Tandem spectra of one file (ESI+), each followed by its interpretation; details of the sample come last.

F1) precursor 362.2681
67.0546 [14] [C5H7+]
79.0544 [20] [C6H7+]
81.0701 [36] [C6H9+]
93.0699 [22] [C7H9+]
95.0855 [33] [C7H11+]
109.1011 [15] [C8H13+]
121.1011 [100] [C9H13+]
137.1324 [18] [C10H17+]
161.1329 [23] [C12H17+]
179.1430 [38] [C12H19O+]
225.1854 [20] [C14H25O2+]
256.2635 [30]
300.2890 [96]
362.2647 [76] [C22H36NO3+ precursor]
Result: The ion is C22H36NO3+. Observed at 5.6 min.

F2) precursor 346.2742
77.0057 [1]
81.0701 [2] [C6H9+]
93.0698 [4] [C7H9+]
94.0321 [1]
95.0855 [1] [C7H11+]
107.0855 [5] [C8H11+]
121.1011 [3] [C9H13+]
149.1324 [16] [C11H17+]
279.2308 [2] [C18H31O2+ (loss of C4H5N)]
297.2411 [2]
300.2678 [1] [C21H34N+ (loss of CH2O2)]
328.2630 [23] [C22H34NO+ (loss of H2O)]
329.2663 [2]
346.2740 [100] [C22H36NO2+ precursor]
Result: C22H36NO2+; most likely C22H35NO2 as [M+H]+. No structure assigned. Observed at 5.6 min.

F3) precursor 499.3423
95.0855 [65] [C7H11+]
109.1012 [49] [C8H13+]
111.0804 [100] [C7H11O+]
119.0855 [54] [C9H11+]
133.1012 [51]
149.1325 [51] [C11H17+]
159.1168 [48] [C12H15+]
161.1325 [86] [C12H17+]
173.1325 [95] [C13H17+]
175.1481 [51] [C13H19+]
187.1481 [68] [C14H19+]
189.1637 [80] [C14H21+]
201.1637 [58] [C15H21+]
207.1743 [80] [C14H23O+]
Result: Level 3: related to the [M+H]+ ion of 3-Hydroxy-11-ursen-28,13-olide, CC1CCC23CCC4(C)C5(C)CCC6C(C)(C)C(O)CCC6(C)C5C=CC4(OC2=O)C3C1C, with +CO2 (+43.9898 Da). 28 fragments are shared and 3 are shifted. Formula C31H46O5, [M+H]+. The link is tentative. Observed at 5.6 min.

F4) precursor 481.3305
81.0700 [76] [C6H9+]
95.0855 [100] [C7H11+]
109.1012 [76] [C8H13+]
121.1011 [67] [C9H13+]
133.1012 [63]
147.1167 [79] [C11H15+]
159.1169 [94] [C12H15+]
161.1325 [72] [C12H17+]
173.1325 [78] [C13H17+]
189.1637 [62] [C14H21+]
215.1797 [90] [C16H23+]
269.2105 [98] [C16H29O3+]
361.1986 [73]
435.3250 [95] [C30H43O2+ (loss of CH2O2)]
Result: The ion is C31H45O4+. Observed at 5.6 min.

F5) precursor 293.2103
69.0702 [11] [C5H9+]
71.0858 [13] [C5H11+]
81.0700 [15] [C6H9+]
93.0699 [14] [C7H9+]
95.0491 [31] [C6H7O+]
95.0855 [17] [C7H11+]
99.0805 [11] [C6H11O+]
133.1012 [11]
151.1118 [73] [C10H15O+]
177.1275 [15] [C12H17O+]
237.1483 [11] [C14H21O3+ (loss of C4H8)]
247.2058 [13] [C17H27O+ (loss of CH2O2)]
275.2003 [33] [C18H27O2+ (loss of H2O)]
293.2107 [100] [C18H29O3+ precursor]
Result: The ion is C18H29O3+. Observed at 5.8 min.

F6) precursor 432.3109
89.0597 [22]
95.0855 [14] [C7H11+]
119.0855 [18] [C9H11+]
133.0858 [14]
133.1010 [21]
135.1168 [14] [C10H15+]
147.1167 [15] [C11H15+]
173.1327 [20] [C13H17+]
175.1481 [50] [C13H19+]
333.2575 [16] [C25H33+ (loss of CH9NO4)]
351.2684 [74] [C25H35O+ (loss of CH7NO3)]
379.2632 [35] [C26H35O2+ (loss of 2 H2O + NH3)]
397.2738 [100] [C26H37O3+ (loss of H2O + NH3)]
415.2864 [15] [C26H39O4+ (loss of NH3)]
Result: C26H42NO4+; most likely C26H38O4 as [M+NH4]+. No structure assigned. Observed at 5.9 min.

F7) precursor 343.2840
55.0547 [30] [C4H7+]
67.0545 [4]
69.0701 [13] [C5H9+]
81.0700 [8] [C6H9+]
93.0698 [4] [C7H9+]
95.0854 [7] [C7H11+]
97.1011 [100] [C7H13+]
98.1044 [3]
109.1011 [3]
121.1011 [10] [C9H13+]
139.1116 [10] [C9H15O+]
143.1430 [61] [C9H19O+]
203.1276 [3]
279.2312 [13] [C18H31O2+ (loss of C2H8O2)]
Result: C20H39O4+; most likely C20H38O4 as [M+H]+. No structure assigned. Likely class: Fatty Acyls. Observed at 6.9 min.

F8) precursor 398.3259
55.0547 [6] [C4H7+]
57.0703 [6] [C4H9+]
69.0701 [4] [C5H9+]
71.0858 [5] [C5H11+]
72.0810 [100] [C4H10N+]
81.0700 [7] [C6H9+]
85.0284 [4]
89.0597 [6]
95.0856 [5] [C7H11+]
118.0861 [50] [C5H12NO2+]
121.0647 [5]
352.3211 [35] [C22H42NO2+ (loss of CH2O2)]
353.3248 [4]
398.3298 [4] [C23H44NO4+ precursor]
Result: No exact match. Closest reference: FA 18:2 amide of norvaline ([M+H]+ 380.3159), shifted by +18.0106 (+H2O). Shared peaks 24, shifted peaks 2. That gives C23H44NO4+. Likely change: water added: a hydrated form, or a less dehydrated ion of the same compound. The link is tentative. Observed at 6.9 min.

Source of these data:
Sample origin: Homo sapiens
Mass spectrometer: Q Exactive
Study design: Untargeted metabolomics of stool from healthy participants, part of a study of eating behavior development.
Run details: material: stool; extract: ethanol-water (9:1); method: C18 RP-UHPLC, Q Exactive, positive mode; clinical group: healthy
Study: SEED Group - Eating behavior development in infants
